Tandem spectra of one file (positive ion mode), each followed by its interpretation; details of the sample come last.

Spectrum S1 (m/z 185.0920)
125.0710:100 "C6H9N2O+ (C2H4O2 lost)"|138.0549:21 "C7H8NO2+ (CH5NO lost)"|140.0708:16 "C7H10NO2+ (CH3NO lost)"|148.0392:15|156.9748:15|166.0500:44|167.0537:27|167.0815:85 "C8H11N2O2+ (H2O lost)"|174.9855:15|185.0919:80 "C8H13N2O3+ (precursor)"
Composition C8H13N2O3+; not identified further. Estimated probability 1.00. tR 0.4 min.

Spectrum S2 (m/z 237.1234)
84.0808:19 "C5H10N+ (C7H7NO3 lost)"|98.0601:13 "C5H8NO+ (C7H9NO2 lost)"|101.0597:18 "C5H9O2+ (C7H8N2O lost)"|138.0551:18 "C7H8NO2+ (C5H9NO lost)"|138.0914:21 "C8H12NO+ (C4H5NO2 lost)"|146.0602:11 "C9H8NO+ (C3H9NO2 lost)"|192.0655:20 "C10H10NO3+ (C2H7N lost)"|220.0968:14 "C12H14NO3+ (NH3 lost)"|220.1330:12|237.1229:100 "C12H17N2O3+ (precursor)"
Composition C12H17N2O3+; not identified further. Estimated probability 0.99. tR 0.5 min.

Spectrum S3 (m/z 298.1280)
101.0598:25 "C5H9O2+ (C9H11NO4 lost)"|112.0759:23 "C6H10NO+ (C8H10O5 lost)"|120.0809:60 "C8H10N+ (C6H10O6 lost)"|130.0861:38 "C6H12NO2+ (C8H8O4 lost)"|131.0577:20|132.0809:43 "C9H10N+ (C5H10O6 lost)"|234.1126:100 "C13H16NO3+ (CH2O2 + H2O lost)"|262.1072:76 "C14H16NO4+ (2 H2O lost)"|280.1182:78 "C14H18NO5+ (H2O lost)"|298.1290:40 "C14H20NO6+ (precursor)"
Ion C14H20NO6+, likely [M+H]+ of C14H19NO6; structure open. Estimated probability 0.95. tR 0.5 min.
Possible structures for C14H19NO6 [M+H]+ (probability): O=C(O)C(Cc1ccccc1)NCC1(O)OCC(O)C1O (15%); O=C(O)C(Cc1ccccc1)NCC(=O)C(O)C(O)CO (13%); none of these (72%)

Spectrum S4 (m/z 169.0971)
70.0655:9 "C4H8N+ (C4H5NO2 lost)"|109.0650:21 "C7H9O+ (CH4N2O lost)"|109.0763:31 "C6H9N2+ (C2H4O2 lost)"|124.0758:30 "C7H10NO+ (CH3NO lost)"|133.0764:21 "C8H9N2+ (2 H2O lost)"|139.0864:16 "C7H11N2O+ (CH2O lost)"|151.0865:63 "C8H11N2O+ (H2O lost)"|152.0708:39 "C8H10NO2+ (NH3 lost)"|153.0909:11|169.0971:100 "C8H13N2O2+ (precursor)"
Composition C8H13N2O2+; not identified further. Estimated probability 0.99. tR 0.5 min.

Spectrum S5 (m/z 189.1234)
86.0965:100 "C5H12N+ (C3H5NO3 lost)"|95.0854:5 "C7H11+ (CH6N2O3 lost)"|109.1013:10|132.1018:56 "C6H14NO2+ (C2H3NO lost)"|137.0959:7|143.1178:36 "C7H15N2O+ (CH2O2 lost)"|148.1331:7|154.1227:6|162.0909:4|172.1329:12
Ion C8H17N2O3+, likely [M+H]+ of C8H16N2O3; structure open. Likely class: Carboxylic acids and derivatives. Estimated probability 0.96. tR 0.6 min.
Possible structures for C8H16N2O3 [M+H]+ (probability): Gly-Ile, CCC(C)C(NC(=O)CN)C(=O)O (17%); Gly-Leu, CC(C)CC(NC(=O)CN)C(=O)O (9%); none of these (74%)

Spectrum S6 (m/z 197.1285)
84.0445:20 "C4H6NO+ (C6H11NO lost)"|86.0966:19 "C5H12N+ (C5H5NO2 lost)"|96.0441:23 "C5H6NO+ (C5H11NO lost)"|97.0760:23 "C5H9N2+ (C5H8O2 lost)"|124.0757:16 "C7H10NO+ (C3H7NO lost)"|138.0912:9 "C8H12NO+ (C2H5NO lost)"|152.0708:14 "C8H10NO2+ (C2H7N lost)"|155.0816:18 "C7H11N2O2+ (C3H6 lost)"|180.0292:15|197.1284:100 "C10H17N2O2+ (precursor)"
Composition C10H17N2O2+; not identified further. Estimated probability 1.00. tR 0.6 min.

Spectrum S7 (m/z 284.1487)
101.0594:6 "C5H9O2+ (C9H13NO3 lost)"|105.0697:31 "C8H9+ (C6H13NO5 lost)"|134.0965:28 "C9H12N+ (C5H10O5 lost)"|164.9208:7|176.1066:5 "C11H14NO+ (C3H8O4 lost)"|242.3072:4|248.1279:16 "C14H18NO3+ (2 H2O lost)"|266.1387:100 "C14H20NO4+ (H2O lost)"|267.1401:14|284.1525:20 "C14H22NO5+ (precursor)"
Ion C14H22NO5+, likely [M+H]+ of C14H21NO5; structure open. Estimated probability 0.97. tR 0.6 min.
Possible structures for C14H21NO5 [M+H]+ (probability): 3,4,5,6-tetrahydroxy-2-(2-phenylethylamino)hexanal, O=CC(NCCc1ccccc1)C(O)C(O)C(O)CO (14%); OCC1OC(O)(CNCCc2ccccc2)C(O)C1O (in silico) (5%); OC1COC(O)(CNCCc2ccccc2)C(O)C1O (in silico) (5%); OCC1(O)OC(CNCCc2ccccc2)C(O)C1O (3%); none of these (73%)

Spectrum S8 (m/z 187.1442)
72.0448:6 "C3H6NO+ (C6H13NO lost)"|72.0809:7 "C4H10N+ (C5H9NO2 lost)"|86.0966:56 "C5H12N+ (C4H7NO2 lost)"|114.0917:7 "C6H12NO+ (C3H7NO lost)"|128.1068:69 "C7H14NO+ (C2H5NO lost)"|145.1335:100 "C7H17N2O+ (C2H2O lost)"|146.1365:7|170.0635:48|170.1176:10 "C9H16NO2+ (NH3 lost)"|187.1431:28 "C9H19N2O2+ (precursor)"
Composition C9H19N2O2+; not identified further. Likely class: Carboxylic acids and derivatives. Estimated probability 1.00. tR 0.7 min.

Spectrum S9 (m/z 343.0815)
123.0440:17 "C7H7O2+"|251.0702:15 "C16H11O3+ (C2H4O4 lost)"|269.0819:18 "C16H13O4+ (C2H2O3 lost)"|279.0646:93 "C17H11O4+ (CH2O2 + H2O lost)"|280.0690:10|281.0805:28 "C17H13O4+ (CH2O3 lost)"|297.0758:67 "C17H13O5+ (CH2O2 lost)"|307.0606:25 "C18H11O5+ (2 H2O lost)"|325.0706:100 "C18H13O6+ (H2O lost)"|343.0815:16 "C18H15O7+ (precursor)"
Composition C18H15O7+; not identified further. Estimated probability 1.00. tR 0.7 min.

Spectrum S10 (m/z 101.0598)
55.0548:100 "C4H7+ (CH2O2 lost)"|59.0496:30 "C3H7O+ (C2H2O lost)"|83.0493:15 "C5H7O+ (H2O lost)"|97.0075:8|101.0598:28 "C5H9O2+ (precursor)"
Composition C5H9O2+; not identified further. Likely class: Lactones. Estimated probability 1.00. tR 0.7 min.

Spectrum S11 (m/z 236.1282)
84.0809:5 "C5H10N+ (C8H8O3 lost)"|101.0598:5 "C5H9O2+ (C8H9NO lost)"|105.0700:94 "C8H9+ (C5H9NO3 lost)"|134.0968:10 "C9H12N+ (C4H6O3 lost)"|176.1072:6 "C11H14NO+ (C2H4O2 lost)"|187.8405:6|208.0967:7 "C11H14NO3+ (C2H4 lost)"|218.1180:6 "C13H16NO2+ (H2O lost)"|232.9421:5|236.1281:100 "C13H18NO3+ (precursor)"
Composition C13H18NO3+; not identified further. Estimated probability 0.99. tR 0.7 min.

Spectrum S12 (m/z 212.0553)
70.0654:5|84.9596:7|112.0391:12 "C5H6NO2+ (C4H4O3 lost)"|154.0499:5 "C7H8NO3+ (C2H2O2 lost)"|166.0499:100 "C8H8NO3+ (CH2O2 lost)"|188.9245:9|193.9295:12|194.0448:65 "C9H8NO4+ (H2O lost)"|206.9810:7|212.0550:9 "C9H10NO5+ (precursor)"
Ion C9H10NO5+, likely [M+H]+ of C9H9NO5; structure open. Estimated probability 0.98. tR 0.8 min.
Possible structures for C9H9NO5 [M+H]+ (probability): DIMBOA, COc1ccc2c(c1)OC(O)C(=O)N2O (35%); 4-(3,5-dihydroxy-2-pyridinyl)-4-oxobutanoic acid, O=C(O)CCC(=O)c1ncc(O)cc1O (4%); O=C(O)CNc1cc(C(=O)O)ccc1O (in silico) (3%); none of these (58%)

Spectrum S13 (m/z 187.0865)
55.9351:5|109.1007:6|114.1153:5|118.0648:11 "C8H8N+ (C3H3NO lost)"|140.1070:20|140.8616:5|144.0804:8 "C10H10N+ (HNCO lost)"|146.0601:67 "C9H8NO+ (C2H3N lost)"|170.0600:5 "C11H8NO+ (NH3 lost)"|187.0868:100 "C11H11N2O+ (precursor)"
Composition C11H11N2O+; not identified further. Estimated probability 1.00. tR 1.1 min.

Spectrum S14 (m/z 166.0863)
84.9598:19|95.0856:16 "C7H11+ (C2HNO2 lost)"|102.9702:8|110.0962:6 "C7H12N+ (C2O2 lost)"|120.0808:8 "C8H10N+ (CH2O2 lost)"|121.0650:5 "C8H9O+ (CH3NO lost)"|138.0915:100 "C8H12NO+ (CO lost)"|139.0757:8 "C8H11O2+ (HCN lost)"|142.9669:14|166.0864:70 "C9H12NO2+ (precursor)"
Composition C9H12NO2+; not identified further. Estimated probability 0.99. tR 1.6 min.

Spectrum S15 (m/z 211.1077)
84.9597:7|150.0914:100 "C9H12NO+ (CH3NO2 lost)"|168.1021:28 "C9H14NO2+ (HNCO lost)"|176.0706:16 "C10H10NO2+ (H2O + NH3 lost)"|187.9160:7|191.8022:6|193.0981:7 "C10H13N2O2+ (H2O lost)"|194.0809:16 "C10H12NO3+ (NH3 lost)"
Ion C10H15N2O3+, likely [M+H]+ of C10H14N2O3; structure open. Estimated probability 0.96. tR 1.8 min.
Possible structures for C10H14N2O3 [M+H]+ (probability): NC(=O)c1ccn(CCCCC(=O)O)c1 (in silico) (10%); none of these (90%)

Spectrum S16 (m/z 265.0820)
72.0811:70|120.0812:6 "C8H10N+ (C4H3NO5 lost)"|166.0864:6 "C9H12NO2+ (C3HNO3 lost)"|177.0529:8|177.0659:17 "C9H9N2O2+ (C3H4O3 lost)"|219.0766:11 "C11H11N2O3+ (CH2O2 lost)"|221.0556:50 "C10H9N2O4+ (C2H4O lost)"|247.0717:100 "C12H11N2O4+ (H2O lost)"|248.0745:7|265.0822:93 "C12H13N2O5+ (precursor)"
Ion formula probably C12H13N2O5+. Estimated probability 0.64. tR 1.8 min.

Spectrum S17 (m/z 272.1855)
58.0656:100 "C3H8N+"|71.0039:5|84.0808:7 "C5H10N+ (C9H16O4 lost)"|115.0392:10 "C5H7O3+ (C9H19NO lost)"|123.1170:21 "C9H15+ (C5H11NO4 lost)"|144.1801:7|171.9173:7|272.1865:74 "C14H26NO4+ (precursor)"
Ion C14H26NO4+, likely [M+H]+ of C14H25NO4; structure open. Likely class: Fatty Acyls. Estimated probability 0.96. tR 2.1 min.
Possible structures for C14H25NO4 [M+H]+ (probability): COC(=O)CCC(=O)OC1CC(C)(C)NC(C)(C)C1 (25%); CC1(C)CC(OC(=O)CCCC(=O)O)CC(C)(C)N1 (23%); CC(CC(=O)OC1CC(C)(C)NC(C)(C)C1)C(=O)O (4%); none of these (48%)

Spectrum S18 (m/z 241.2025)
69.0701:12 "C5H9+ (C7H16N4O lost)"|94.0651:3 "C6H8N+ (C6H17N3O lost)"|113.1074:22 "C6H13N2+ (C6H12N2O lost)"|114.0914:34 "C6H12NO+ (C6H13N3 lost)"|115.0867:8 "C5H11N2O+ (C7H14N2 lost)"|131.1181:9 "C6H15N2O+ (C6H10N2 lost)"|156.1134:31 "C7H14N3O+ (C5H11N lost)"|173.1399:37 "C7H17N4O+ (C5H8 lost)"|199.1802:3 "C11H23N2O+ (CH2N2 lost)"|241.2026:100 "C12H25N4O+ (precursor)"
Ion C12H25N4O+, likely [M+H]+ of C12H24N4O; structure open. Likely class: Carboxylic acids and derivatives. Estimated probability 0.98. tR 2.4 min.
Possible structures for C12H24N4O [M+H]+ (probability): CC(=O)NCCCCNC(N)=NCC=C(C)C (29%); CC(=O)NCCCCN(CC=C(C)C)C(=N)N (24%); none of these (47%)

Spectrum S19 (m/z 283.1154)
107.0488:45 "C7H7O+ (C5H13NaO5 lost)"|123.0436:39 "C7H7O2+ (C5H13NaO4 lost)"|209.0783:100 "C9H14NaO4+ (C3H6O2 lost)"|255.0997:27|265.0860:22|265.1424:29|275.8197:23|281.1087:27|283.1157:100
Ion C12H20NaO6+, likely [M+Na]+ of C12H20O6; structure open. Likely class: Glycerolipids. Estimated probability 0.92. tR 2.4 min.
Possible structures for C12H20O6 [M+Na]+ (probability): 1,2,3-tripropanoylglycerol, CCC(=O)OCC(COC(=O)CC)OC(=O)CC (50%); none of these (50%)

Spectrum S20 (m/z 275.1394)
84.0810:49 "C5H10N+ (C10H9NO3 lost)"|101.0598:13 "C5H9O2+ (C10H10N2O lost)"|112.0758:100 "C6H10NO+ (C9H9NO2 lost)"|130.0653:13 "C9H8N+ (C6H11NO3 lost)"|130.0865:69 "C6H12NO2+ (C9H7NO lost)"|140.0707:88 "C7H10NO2+ (C8H9NO lost)"|146.0921:6|160.0606:7|257.1287:54 "C15H17N2O2+ (H2O lost)"|275.1395:24 "C15H19N2O3+ (precursor)"
Ion C15H19N2O3+, likely [M+H]+ of C15H18N2O3; structure open. Estimated probability 0.96. tR 2.4 min.
Possible structures for C15H18N2O3 [M+H]+ (probability): O=C(O)CCCCNCC(=O)c1c[nH]c2ccccc12 (in silico) (10%); none of these (90%)

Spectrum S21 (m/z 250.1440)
101.0599:10 "C5H9O2+ (C9H11NO lost)"|102.0914:13|116.1070:11|150.1276:12 "C10H16N+ (C4H4O3 lost)"|173.0962:100 "C12H13O+ (C2H7NO2 lost)"|187.1110:14 "C13H15O+ (CH5NO2 lost)"|207.0774:9|215.1068:35 "C14H15O2+ (H2O + NH3 lost)"|233.1175:24 "C14H17O3+ (NH3 lost)"|250.1433:77 "C14H20NO3+ (precursor)"
Composition C14H20NO3+; not identified further. Estimated probability 1.00. tR 2.5 min.

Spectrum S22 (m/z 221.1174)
105.0700:11 "C8H9+ (C5H8O3 lost)"|107.0857:15 "C8H11+ (C5H6O3 lost)"|119.0854:14 "C9H11+ (C4H6O3 lost)"|121.0650:40 "C8H9O+ (C5H8O2 lost)"|133.1014:13 "C10H13+ (C3H4O3 lost)"|147.1170:61 "C11H15+ (C2H2O3 lost)"|157.1019:11 "C12H13+ (CH2O2 + H2O lost)"|175.1119:100 "C12H15O+ (CH2O2 lost)"|203.1063:14 "C13H15O2+ (H2O lost)"|221.1171:80 "C13H17O3+ (precursor)"
Ion C13H17O3+, likely [M+H]+ of C13H16O3; structure open. Estimated probability 0.86. tR 2.5 min.
Possible structures for C13H16O3 [M+H]+ (probability): 7a-but-1-enyl-3a-methyl-4,5-dihydro-2-benzofuran-1,3-dione, CCC=CC12C=CCCC1(C)C(=O)OC2=O (13%); 3,3,4-tris(prop-1-enyl)oxolane-2,5-dione, CC=CC1C(=O)OC(=O)C1(C=CC)C=CC (4%); CC12CC=C3CCCCC3C1C(=O)OC2=O (3%); none of these (80%)

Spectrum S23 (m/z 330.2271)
72.0812:5 "C4H10N+"|76.0760:10 "C3H10NO+"|81.0701:7 "C6H9+"|84.0809:7 "C5H10N+"|115.0390:6 "C5H7O3+"|116.1071:100 "C6H14NO+"|117.1104:5|123.1169:32 "C9H15+"|270.1700:5 "C14H24NO4+ (C3H8O lost)"|330.2278:37 "C17H32NO5+ (precursor)"
Ion C17H32NO5+, likely [M+H]+ of C17H31NO5; structure open. Likely class: Fatty Acyls. Estimated probability 0.95. tR 2.6 min.
Possible structures for C17H31NO5 [M+H]+ (probability): COCCN1C(C)(C)CC(OC(=O)CCCC(=O)O)CC1(C)C (in silico) (9%); COCCN1C(C)(C)CC(OC(=O)CCC(=O)OC)CC1(C)C (in silico) (6%); none of these (85%)

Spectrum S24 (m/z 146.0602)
91.0543:5 "C7H7+ (C2HNO lost)"|97.0077:1|119.0492:16 "C8H7O+ (HCN lost)"|122.0193:7|124.0150:10|128.0494:3 "C9H6N+ (H2O lost)"|142.0259:1|146.0602:100 "C9H8NO+ (precursor)"
Composition C9H8NO+; not identified further. Estimated probability 1.00. tR 2.6 min.

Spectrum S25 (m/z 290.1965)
95.0854:13 "C7H11+ (C7H17NO5 lost)"|100.0757:23 "C5H10NO+ (C9H18O4 lost)"|101.0600:23 "C5H9O2+ (C9H19NO3 lost)"|126.0914:23 "C7H12NO+ (C7H16O4 lost)"|152.0700:11 "C8H10NO2+ (C6H18O3 lost)"|188.0918:14 "C8H14NO4+ (C6H14O lost)"|212.1643:53 "C12H22NO2+ (C2H6O3 lost)"|230.1755:60 "C12H24NO3+ (C2H4O2 lost)"|272.1864:28 "C14H26NO4+ (H2O lost)"|290.1981:100 "C14H28NO5+ (precursor)"
Ion C14H28NO5+, likely [M+H]+ of C14H27NO5; structure open. Estimated probability 0.94. tR 2.6 min.

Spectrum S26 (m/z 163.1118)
79.0544:15 "C6H7+ (C5H8O lost)"|81.0700:8 "C6H9+ (C5H6O lost)"|91.0542:7 "C7H7+ (C4H8O lost)"|93.0700:25 "C7H9+ (C4H6O lost)"|107.0855:23 "C8H11+ (C3H4O lost)"|119.0856:25 "C9H11+ (C2H4O lost)"|121.1013:12 "C9H13+ (C2H2O lost)"|135.1168:33 "C10H15+ (CO lost)"|145.1015:17 "C11H13+ (H2O lost)"|163.1119:100 "C11H15O+ (precursor)"
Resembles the [M+H-H2O]+ spectrum of 3-(2-methylpropyl)-3a,4,5,6-tetrahydro-2-benzofuran-1(3h)-one (CC(C)CC1OC(=O)C2=CCCCC21, m/z 177.1274); the precursor differs by -CH2. Ion formula C11H15O+. The formula is firmer than the structure. tR 2.7 min.

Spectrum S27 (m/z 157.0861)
55.0548:63 "C4H7+ (C4H6O3 lost)"|56.9653:21|69.0701:32 "C5H9+ (C3H4O3 lost)"|75.0558:9|83.0857:100 "C6H11+ (C2H2O3 lost)"|98.0964:13|106.9920:10|110.0713:9|115.9639:11|125.0028:29
Composition C8H13O3+; not identified further. Estimated probability 1.00. tR 2.7 min.
Possible structures (probability): Suberic acid, O=C(O)CCCCCCC(=O)O as [M+H-H2O]+ (19%); 3,3,5-trimethyloxane-2,6-dione, CC1CC(C)(C)C(=O)OC1=O as [M+H]+ (8%); 3-ethyl-3-methyloxane-2,6-dione, CCC1(C)CCC(=O)OC1=O as [M+H]+ (7%); 3,3-dimethyloxepane-2,7-dione, CC1(C)CCCC(=O)OC1=O as [M+H]+ (6%); none of these (60%)

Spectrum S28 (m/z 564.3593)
87.0444:8 "C4H7O2+"|89.0599:100 "C4H9O2+ (*CCOCCO)"|96.0172:5|133.0862:56 "C6H13O3+ (*CCOCCOCCO)"|177.1117:11 "C8H17O4+ (*CCOCCOCCOCCO)"|190.1881:6|260.7848:5|270.1110:5|427.7483:5|547.3317:5 "C24H51O13+ (NH3 lost)"
Best structure, with high confidence: dodecaethylene glycol, OCCOCCOCCOCCOCCOCCOCCOCCOCCOCCOCCOCCO (C24H50O13, [M+NH4]+). Likely class: Organooxygen compounds. Estimated probability 0.95. tR 3.0 min.
Possible structures for C24H50O13 [M+NH4]+ (probability): dodecaethylene glycol, OCCOCCOCCOCCOCCOCCOCCOCCOCCOCCOCCOCCO (95%); none of these (5%)

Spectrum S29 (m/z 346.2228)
81.0700:5 "C6H9+"|100.0760:5 "C5H10NO+"|101.0598:9 "C5H9O2+"|151.1118:6 "C10H15O+ (C7H17NO5 lost)"|250.1807:22 "C15H24NO2+ (C2H8O4 lost)"|286.2014:100 "C15H28NO4+ (C2H4O2 lost)"|287.2054:9|300.2159:6|328.2107:5|346.2236:84 "C17H32NO6+ (precursor)"
Ion C17H32NO6+, likely [M+H]+ of C17H31NO6; structure open. Estimated probability 0.74. tR 3.0 min.

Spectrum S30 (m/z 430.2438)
81.0701:9 "C6H9+"|84.0810:8 "C5H10N+"|99.0443:6 "C5H7O2+"|102.0915:8 "C5H12NO+"|115.0391:12 "C5H7O3+"|123.1169:27 "C9H15+"|159.0653:26 "C7H11O4+"|216.1234:100 "C10H18NO4+"|217.1265:7|430.2441:26 "C21H36NO8+ (precursor)"
Composition C21H36NO8+; not identified further. Likely class: Carboxylic acids and derivatives. Estimated probability 0.99. tR 3.1 min.

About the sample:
Acquired on: Q Exactive
Sample: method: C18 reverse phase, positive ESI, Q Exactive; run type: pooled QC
Title: SD Zoo - Rhino fecal samples 2019
